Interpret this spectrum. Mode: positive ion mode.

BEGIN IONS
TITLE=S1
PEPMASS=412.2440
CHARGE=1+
59.049 12 C3H7O+
73.064 77 C4H9O+
86.096 12 C5H12N+
87.044 7 C4H7O2+
104.106 56 C5H14NO+
145.085 100 C7H13O3+
184.072 64 C5H15NO4P+
203.126 4 C10H19O4+
229.178 4 C13H25O3+
345.168 5
377.197 6
394.234 6 C18H37NO6P+ (H2O lost)
412.244 20 precursor
END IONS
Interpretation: [M+H]+ of LPC 10:0, C18H38NO7P (rule-based lipid annotation). The spectrum gives chain length, not branching or attachment site. RT 442 s.

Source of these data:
Source given for the study: environmental samples
This injection: material: algae extract 45% in marine DOM; method: laboratory 30; extract: PPL solid-phase extraction
Study: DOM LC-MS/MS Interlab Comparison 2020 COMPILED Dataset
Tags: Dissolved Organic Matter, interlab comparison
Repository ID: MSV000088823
